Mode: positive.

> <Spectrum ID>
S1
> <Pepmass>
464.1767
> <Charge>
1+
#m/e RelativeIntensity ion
57.0343 22 C3H5O+
61.0293 15 C2H5O2+
69.0343 34 C4H5O+
71.0136 9 C3H3O2+
73.0293 70 C3H5O2+
85.0291 100 C4H5O2+
97.0290 59 C5H5O2+
103.0547 11 C8H7+
105.0703 8 C8H9+
109.0287 17 C6H5O2+
115.0394 34 C5H7O3+
121.0286 43 C7H5O2+
127.0394 32 C6H7O3+
131.0494 16 C9H7O+
133.0499 37 C5H9O4+
137.0597 9 C8H9O2+
145.0497 40 C6H9O4+
153.0547 80 C8H9O3+
163.0757 12 C10H11O2+
302.0740 8
303.0168 13
303.0498 89
Interpretation: The ion is C19H30NO12+. Likely class: Organooxygen compounds. Collision energy 27.5.

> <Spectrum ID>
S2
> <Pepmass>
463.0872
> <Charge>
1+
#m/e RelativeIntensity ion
57.0343 1 C3H5O+
71.0137 1 C3H3O2+
73.0292 3 C3H5O2+
85.0291 9 C4H5O2+
95.0133 1 C5H3O2+
113.0237 4 C5H5O3+
121.0287 4 C7H5O2+
131.0341 1 C5H7O4+
137.0235 1 C7H5O3+
141.0184 1 C6H5O4+
153.0183 4 C7H5O4+
159.0293 2 C6H7O5+
165.0183 2 C8H5O4+
183.0290 1 C8H7O5+
213.0543 1 C13H9O3+
258.0528 1
287.0551 100 C15H11O6+
288.0581 2
Interpretation: C21H18O12, seen as [M+H]+. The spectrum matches Kaempferol 3-glucuronide, c1(O)cc(O)c2c(=O)c(OC3OC(C(=O)O)C(O)C(O)C3O)c(-c3ccc(O)cc3)oc2c1 (MSI level 2). Isomers are not excluded. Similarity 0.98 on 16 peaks. Collision energy 27.5.

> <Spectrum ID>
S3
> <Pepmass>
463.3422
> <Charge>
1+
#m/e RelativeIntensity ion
67.0551 31 C5H7+
79.0551 22 C6H7+
81.0706 38 C6H9+
91.0549 21 C7H7+
93.0705 28 C7H9+
95.0862 30 C7H11+
105.0704 22 C8H9+
107.0862 31 C8H11+
109.1016 32 C8H13+
111.0808 20 C7H11O+
119.0860 62 C9H11+
121.1015 22 C9H13+
133.1015 33 C10H13+
135.0809 16 C9H11O+
137.0964 100 C9H13O+
145.1012 26 C11H13+
159.1172 32 C12H15+
201.1640 24 C15H21+
221.1531 17 C14H21O2+
391.3000 17 C28H39O+ (loss of H8O4)
409.3102 40 C28H41O2+ (loss of 3 H2O)
427.3213 43 C28H43O3+ (loss of 2 H2O)
Interpretation: The ion is C28H47O5+. Collision energy 27.5.
Candidates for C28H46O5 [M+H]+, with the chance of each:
Hippuristanol, CC1CC2(OC3CC4C5CCC6CC(O)CCC6(C)C5C(O)CC4(C)C3C2(C)O)OC1(C)C (5%)
CCC(O)C(C)C1OC1CC(C)C=CC=C(C)C1OC(=O)CC(O)CCC(C)CC=CC1C (5%)
CC1C(=O)CC2C(O)CCC(C)(C)C2C1=CCC1C(O)CCC2OC(C)(C)C(O)CCC21C (4%)
other (86%)

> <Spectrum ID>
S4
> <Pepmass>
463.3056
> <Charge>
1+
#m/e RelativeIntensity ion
55.0552 21 C4H7+
67.0551 82 C5H7+
69.0707 29 C5H9+
79.0550 58 C6H7+
81.0706 100 C6H9+
83.0862 18 C6H11+
91.0549 33 C7H7+
93.0705 76 C7H9+
95.0861 29 C7H11+
97.0653 14 C6H9O+
105.0704 13 C8H9+
107.0860 44 C8H11+
117.0703 10 C9H9+
121.1015 24 C9H13+
131.0858 12 C10H11+
133.1013 13 C10H13+
135.1169 11 C10H15+
149.1327 53 C11H17+
159.1171 21 C12H15+
177.1280 11 C12H17O+
195.1383 16 C12H19O2+
463.3054 57 precursor
Interpretation: The ion is C27H43O6+. Collision energy 27.5.

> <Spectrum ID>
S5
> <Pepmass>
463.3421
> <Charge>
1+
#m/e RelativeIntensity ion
55.0552 9 C4H7+
67.0551 3 C5H7+
69.0707 12 C5H9+
79.0549 3 C6H7+
81.0706 5 C6H9+
83.0861 4 C6H11+
91.0549 3 C7H7+
93.0705 4 C7H9+
95.0861 3 C7H11+
99.0082 10 C4H3O3+
105.0704 3 C8H9+
107.0862 4 C8H11+
153.0548 3 C8H9O3+
181.0496 13 C9H9O4+
195.0654 28 C10H11O4+
209.0810 17 C11H13O4+
223.0966 17 C12H15O4+
237.1122 12 C13H17O4+
251.1279 9 C14H19O4+
265.1440 4 C15H21O4+
445.3323 11 C28H45O4+ (loss of H2O)
463.3425 100 precursor
Interpretation: The ion is C28H47O5+. Collision energy 27.5.

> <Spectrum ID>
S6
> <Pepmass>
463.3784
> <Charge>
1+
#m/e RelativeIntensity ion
55.0551 16 C4H7+
57.0708 42 C4H9+
67.0552 12 C5H7+
69.0707 34 C5H9+
71.0863 31 C5H11+
81.0706 28 C6H9+
83.0862 20 C6H11+
85.1018 15 C6H13+
95.0861 24 C7H11+
97.1018 13 C7H13+
109.0651 20 C7H9O+
109.1018 11 C8H13+
123.0810 14 C8H11O+
125.0601 21 C7H9O2+
127.0756 46 C7H11O2+
139.0754 100 C8H11O2+
177.0910 14 C11H13O2+
319.2991 15 C22H39O+
347.3301 15
417.3740 21 C28H49O2+ (loss of CH2O2)
445.3674 71 C29H49O3+ (loss of H2O)
463.3794 48 precursor
Interpretation: The ion is C29H51O4+. Collision energy 27.5.

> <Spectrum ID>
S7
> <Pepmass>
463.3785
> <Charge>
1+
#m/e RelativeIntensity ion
55.0551 54 C4H7+
57.0707 84 C4H9+
69.0707 100 C5H9+
71.0862 39 C5H11+
81.0706 56 C6H9+
83.0863 54 C6H11+
85.1018 29 C6H13+
93.0703 39 C7H9+
95.0861 70 C7H11+
97.1017 42 C7H13+
105.0703 38 C8H9+
107.0859 64 C8H11+
109.0649 28 C7H9O+
109.1018 40 C8H13+
111.1175 33 C8H15+
119.0861 35 C9H11+
133.1010 32 C10H13+
135.0803 29 C9H11O+
161.1324 31 C12H17+
357.3516 37 C26H45+
427.3579 34 C29H47O2+ (loss of 2 H2O)
445.3691 55 C29H49O3+ (loss of H2O)
Interpretation: The ion is C29H51O4+. Collision energy 27.5.
Candidates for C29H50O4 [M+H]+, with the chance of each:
Alpha-Tocospiro A, CC(=O)C1(O)C(C)=C(C)C(=O)C12CCC(C)(CCCC(C)CCCC(C)CCCC(C)C)O2 (11%)
CC1=C2CCC(C)(CCCC(C)CCCC(C)CCCC(C)C)OC23OC3(C)C(C)(O)C1=O (7%)
CC1=C(CCC(C)(O)CCCC(C)CCCC(C)CCCC(C)C)C(=O)C2(C)OC2(C)C1=O (4%)
CC1=C(C)C(=O)C2(CCC(C)(O)CCCC(C)CCCC(C)CCCC(C)C)OC2(C)C1=O (4%)
other (74%)

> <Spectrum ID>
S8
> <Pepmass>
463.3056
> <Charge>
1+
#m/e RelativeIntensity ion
55.0551 21 C4H7+
67.0551 76 C5H7+
69.0707 25 C5H9+
79.0550 57 C6H7+
81.0706 100 C6H9+
83.0862 19 C6H11+
91.0549 36 C7H7+
93.0705 74 C7H9+
95.0861 29 C7H11+
97.0653 14 C6H9O+
105.0704 18 C8H9+
107.0860 41 C8H11+
117.0701 14 C9H9+
121.1015 26 C9H13+
131.0857 17 C10H11+
133.1013 18 C10H13+
135.1171 13 C10H15+
149.1327 45 C11H17+
159.1170 18 C12H15+
177.1275 11 C12H17O+
195.1381 22 C12H19O2+
463.3051 64 precursor
Interpretation: The ion is C27H43O6+. Collision energy 27.5.

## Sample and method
Species named by the depositors: Rosa multiflora
MS platform: Q Exactive
Dataset: Reference metabolome of Rosa multiflora, several tissues, redundant spectra removed
